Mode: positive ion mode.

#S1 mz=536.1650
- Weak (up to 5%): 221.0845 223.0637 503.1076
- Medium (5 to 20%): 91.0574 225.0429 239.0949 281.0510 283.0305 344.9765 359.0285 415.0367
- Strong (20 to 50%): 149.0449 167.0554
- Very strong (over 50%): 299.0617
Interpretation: Not annotated. Retention 748 s.

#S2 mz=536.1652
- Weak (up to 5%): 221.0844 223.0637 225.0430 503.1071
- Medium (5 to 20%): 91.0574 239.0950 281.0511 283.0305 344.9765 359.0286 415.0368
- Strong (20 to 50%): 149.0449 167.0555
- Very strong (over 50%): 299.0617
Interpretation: Unassigned. Retention 742 s.

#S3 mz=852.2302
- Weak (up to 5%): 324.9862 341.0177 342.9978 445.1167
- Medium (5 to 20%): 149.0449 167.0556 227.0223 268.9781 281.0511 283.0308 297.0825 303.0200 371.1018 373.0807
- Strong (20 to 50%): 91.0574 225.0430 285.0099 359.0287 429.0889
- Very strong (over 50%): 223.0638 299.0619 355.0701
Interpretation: No annotation. Retention 737 s.

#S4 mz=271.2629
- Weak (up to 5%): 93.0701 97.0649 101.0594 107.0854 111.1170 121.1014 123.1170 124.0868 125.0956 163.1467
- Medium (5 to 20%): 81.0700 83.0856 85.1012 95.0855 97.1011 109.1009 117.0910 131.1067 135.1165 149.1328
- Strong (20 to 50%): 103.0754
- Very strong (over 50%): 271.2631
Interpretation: C17H35O2+; most likely C17H34O2 as [M+H]+. No structure assigned. Estimated probability 0.98. Retention 741 s.
Peak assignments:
271.2631 = C17H35O2+ precursor
149.1328 = C11H17+
135.1165 = C10H15+
131.1067 = C7H15O2+
125.0956 = C8H13O+
123.1170 = C9H15+
121.1014 = C9H13+
117.0910 = C6H13O2+
111.1170 = C8H15+
109.1009 = C8H13+
107.0854 = C8H11+
103.0754 = C5H11O2+
101.0594 = C5H9O2+
97.1011 = C7H13+
97.0649 = C6H9O+
95.0855 = C7H11+
93.0701 = C7H9+
85.1012 = C6H13+
83.0856 = C6H11+
81.0700 = C6H9+

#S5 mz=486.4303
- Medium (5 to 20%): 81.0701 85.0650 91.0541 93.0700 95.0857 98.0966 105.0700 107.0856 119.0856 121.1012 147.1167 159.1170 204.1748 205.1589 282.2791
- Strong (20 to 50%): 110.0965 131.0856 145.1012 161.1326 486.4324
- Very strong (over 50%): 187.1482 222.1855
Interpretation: Ion formula C32H56NO2+; adduct and structure open. Estimated probability 0.98. Retention 756 s.
Peak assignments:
486.4324 = C32H56NO2+ precursor
282.2791 = C18H36NO+
222.1855 = C14H24NO+
205.1589 = C14H21O+
204.1748 = C14H22N+
187.1482 = C14H19+
161.1326 = C12H17+
159.1170 = C12H15+
147.1167 = C11H15+
145.1012 = C11H13+
131.0856 = C10H11+
121.1012 = C9H13+
119.0856 = C9H11+
110.0965 = C7H12N+
107.0856 = C8H11+
105.0700 = C8H9+
98.0966 = C6H12N+
95.0857 = C7H11+
93.0700 = C7H9+
91.0541 = C7H7+
85.0650 = C5H9O+
81.0701 = C6H9+

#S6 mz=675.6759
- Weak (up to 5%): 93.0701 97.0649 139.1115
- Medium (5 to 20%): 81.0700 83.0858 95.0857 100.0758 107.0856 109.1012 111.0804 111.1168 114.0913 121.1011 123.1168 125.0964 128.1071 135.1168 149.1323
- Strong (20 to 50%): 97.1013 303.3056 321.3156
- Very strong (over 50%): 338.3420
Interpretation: Ion formula C44H87N2O2+; adduct and structure open. Likely class: Fatty Acyls. Estimated probability 0.99. Retention 747 s.
Peak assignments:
338.3420 = C22H44NO+
321.3156 = C22H41O+
303.3056 = C22H39+
149.1323 = C11H17+
139.1115 = C9H15O+
135.1168 = C10H15+
128.1071 = C7H14NO+
125.0964 = C8H13O+
123.1168 = C9H15+
121.1011 = C9H13+
114.0913 = C6H12NO+
111.1168 = C8H15+
111.0804 = C7H11O+
109.1012 = C8H13+
107.0856 = C8H11+
100.0758 = C5H10NO+
97.1013 = C7H13+
97.0649 = C6H9O+
95.0857 = C7H11+
93.0701 = C7H9+
83.0858 = C6H11+
81.0700 = C6H9+

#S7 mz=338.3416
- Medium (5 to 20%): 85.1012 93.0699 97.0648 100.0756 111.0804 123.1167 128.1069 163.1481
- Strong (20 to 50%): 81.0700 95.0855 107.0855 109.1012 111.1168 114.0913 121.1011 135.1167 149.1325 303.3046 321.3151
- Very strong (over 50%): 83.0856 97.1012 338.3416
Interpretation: Ion formula C22H44NO+; adduct and structure open. Likely class: Fatty Acyls. May be an in-source fragment. Estimated probability 1.00. Retention 744 s.
Peak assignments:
338.3416 = C22H44NO+ precursor
321.3151 = C22H41O+ (loss of NH3)
303.3046 = C22H39+ (loss of H2O + NH3)
163.1481 = C12H19+
149.1325 = C11H17+
135.1167 = C10H15+
128.1069 = C7H14NO+
123.1167 = C9H15+
121.1011 = C9H13+
114.0913 = C6H12NO+
111.1168 = C8H15+
111.0804 = C7H11O+
109.1012 = C8H13+
107.0855 = C8H11+
100.0756 = C5H10NO+
97.1012 = C7H13+
97.0648 = C6H9O+
95.0855 = C7H11+
93.0699 = C7H9+
85.1012 = C6H13+
83.0856 = C6H11+
81.0700 = C6H9+

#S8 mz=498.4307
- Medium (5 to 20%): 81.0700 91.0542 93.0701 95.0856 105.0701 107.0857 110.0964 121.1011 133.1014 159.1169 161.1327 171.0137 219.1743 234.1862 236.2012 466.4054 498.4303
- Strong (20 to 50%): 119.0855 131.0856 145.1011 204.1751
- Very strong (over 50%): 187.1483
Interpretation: Ion formula probably C33H56NO2+. Estimated probability 0.53. Retention 769 s.
Peak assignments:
498.4303 = C33H56NO2+ precursor
466.4054 = C32H52NO+ (loss of CH4O)
236.2012 = C15H26NO+
234.1862 = C15H24NO+
219.1743 = C15H23O+
204.1751 = C14H22N+
187.1483 = C14H19+
161.1327 = C12H17+
159.1169 = C12H15+
145.1011 = C11H13+
133.1014 = C10H13+
131.0856 = C10H11+
121.1011 = C9H13+
119.0855 = C9H11+
110.0964 = C7H12N+
107.0857 = C8H11+
105.0701 = C8H9+
95.0856 = C7H11+
93.0701 = C7H9+
91.0542 = C7H7+
81.0700 = C6H9+

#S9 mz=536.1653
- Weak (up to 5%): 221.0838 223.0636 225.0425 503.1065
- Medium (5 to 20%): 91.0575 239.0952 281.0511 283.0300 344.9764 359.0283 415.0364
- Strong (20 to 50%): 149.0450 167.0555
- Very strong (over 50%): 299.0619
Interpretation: No annotation. Retention 766 s.

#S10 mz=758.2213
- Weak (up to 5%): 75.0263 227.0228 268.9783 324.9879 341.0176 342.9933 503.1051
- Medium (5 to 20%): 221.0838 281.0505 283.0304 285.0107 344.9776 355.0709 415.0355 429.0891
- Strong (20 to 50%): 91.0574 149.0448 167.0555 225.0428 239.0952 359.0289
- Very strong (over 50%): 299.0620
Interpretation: Not annotated. Retention 749 s.

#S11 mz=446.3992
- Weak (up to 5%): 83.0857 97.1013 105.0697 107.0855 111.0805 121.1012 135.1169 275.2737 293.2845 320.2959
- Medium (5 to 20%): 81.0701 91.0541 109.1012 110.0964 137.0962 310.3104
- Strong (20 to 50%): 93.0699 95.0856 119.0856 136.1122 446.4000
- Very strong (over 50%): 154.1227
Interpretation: Ion formula C29H52NO2+; adduct and structure open. Estimated probability 0.95. Retention 740 s.
Peak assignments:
446.4000 = C29H52NO2+ precursor
310.3104 = C20H40NO+
154.1227 = C9H16NO+
137.0962 = C9H13O+
136.1122 = C9H14N+
119.0856 = C9H11+
111.0805 = C7H11O+
110.0964 = C7H12N+
109.1012 = C8H13+
95.0856 = C7H11+
93.0699 = C7H9+
91.0541 = C7H7+
83.0857 = C6H11+
81.0701 = C6H9+

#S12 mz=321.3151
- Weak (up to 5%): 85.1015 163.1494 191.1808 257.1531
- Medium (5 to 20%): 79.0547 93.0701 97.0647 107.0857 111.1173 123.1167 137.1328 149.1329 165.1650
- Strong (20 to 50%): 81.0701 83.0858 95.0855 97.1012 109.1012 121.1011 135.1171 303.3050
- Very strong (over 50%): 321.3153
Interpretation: Ion formula C22H41O+; adduct and structure open. May be an in-source fragment. Estimated probability 1.00. Retention 746 s.
Peak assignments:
321.3153 = C22H41O+ precursor
303.3050 = C22H39+ (loss of H2O)
149.1329 = C11H17+
137.1328 = C10H17+
135.1171 = C10H15+
123.1167 = C9H15+
121.1011 = C9H13+
111.1173 = C8H15+
109.1012 = C8H13+
107.0857 = C8H11+
97.1012 = C7H13+
97.0647 = C6H9O+
95.0855 = C7H11+
93.0701 = C7H9+
85.1015 = C6H13+
83.0858 = C6H11+
81.0701 = C6H9+
79.0547 = C6H7+

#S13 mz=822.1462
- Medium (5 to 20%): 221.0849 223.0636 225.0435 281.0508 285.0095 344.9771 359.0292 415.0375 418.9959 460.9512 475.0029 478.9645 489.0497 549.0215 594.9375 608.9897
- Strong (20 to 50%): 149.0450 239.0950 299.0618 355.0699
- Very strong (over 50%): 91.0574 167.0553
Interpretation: Not annotated. Retention 762 s.

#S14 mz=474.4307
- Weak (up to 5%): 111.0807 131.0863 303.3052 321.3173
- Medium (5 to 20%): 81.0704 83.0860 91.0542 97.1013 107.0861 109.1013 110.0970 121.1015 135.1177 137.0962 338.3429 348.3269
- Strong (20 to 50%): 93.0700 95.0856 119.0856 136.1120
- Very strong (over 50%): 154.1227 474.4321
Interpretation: Ion formula probably C31H56NO2+. Estimated probability 0.82. Retention 751 s.
Peak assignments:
474.4321 = C31H56NO2+ precursor
348.3269 = C23H42NO+
338.3429 = C22H44NO+
303.3052 = C22H39+
154.1227 = C9H16NO+
137.0962 = C9H13O+
136.1120 = C9H14N+
135.1177 = C10H15+
131.0863 = C10H11+
121.1015 = C9H13+
119.0856 = C9H11+
110.0970 = C7H12N+
109.1013 = C8H13+
107.0861 = C8H11+
97.1013 = C7H13+
95.0856 = C7H11+
93.0700 = C7H9+
91.0542 = C7H7+
83.0860 = C6H11+
81.0704 = C6H9+

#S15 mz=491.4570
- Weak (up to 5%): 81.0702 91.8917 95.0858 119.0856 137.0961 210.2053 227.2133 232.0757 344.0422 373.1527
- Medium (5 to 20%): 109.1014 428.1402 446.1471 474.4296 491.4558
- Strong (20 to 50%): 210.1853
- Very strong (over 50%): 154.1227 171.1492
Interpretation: Ion formula C31H59N2O2+; adduct and structure open. Estimated probability 0.94. Retention 750 s.
Peak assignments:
491.4558 = C31H59N2O2+ precursor
474.4296 = C31H56NO2+ (loss of NH3)
210.1853 = C13H24NO+
171.1492 = C9H19N2O+
154.1227 = C9H16NO+
109.1014 = C8H13+

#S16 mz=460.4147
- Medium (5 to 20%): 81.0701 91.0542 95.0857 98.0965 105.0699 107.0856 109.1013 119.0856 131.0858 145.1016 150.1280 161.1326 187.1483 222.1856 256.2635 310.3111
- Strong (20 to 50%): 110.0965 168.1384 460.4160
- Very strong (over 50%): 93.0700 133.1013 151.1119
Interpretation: Ion formula C30H54NO2+; adduct and structure open. Estimated probability 0.97. Retention 750 s.
Peak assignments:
460.4160 = C30H54NO2+ precursor
310.3111 = C20H40NO+
256.2635 = C16H34NO+
222.1856 = C14H24NO+
187.1483 = C14H19+
168.1384 = C10H18NO+
161.1326 = C12H17+
151.1119 = C10H15O+
150.1280 = C10H16N+
145.1016 = C11H13+
133.1013 = C10H13+
131.0858 = C10H11+
119.0856 = C9H11+
110.0965 = C7H12N+
109.1013 = C8H13+
107.0856 = C8H11+
105.0699 = C8H9+
98.0965 = C6H12N+
95.0857 = C7H11+
93.0700 = C7H9+
91.0542 = C7H7+
81.0701 = C6H9+

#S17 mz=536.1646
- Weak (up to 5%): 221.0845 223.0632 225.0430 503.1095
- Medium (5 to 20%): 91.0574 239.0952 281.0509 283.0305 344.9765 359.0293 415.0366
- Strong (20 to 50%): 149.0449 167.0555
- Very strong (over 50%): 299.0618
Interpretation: Unknown. Retention 760 s.

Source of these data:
Source given for the study: environmental samples
Instrument: Q Exactive
Study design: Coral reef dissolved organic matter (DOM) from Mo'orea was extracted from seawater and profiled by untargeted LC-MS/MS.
Material: seawater DOM (PPL extract)
Method: Q Exactive LC-MS/MS, PPL extract
Setting: coral reef, Mo'orea
Data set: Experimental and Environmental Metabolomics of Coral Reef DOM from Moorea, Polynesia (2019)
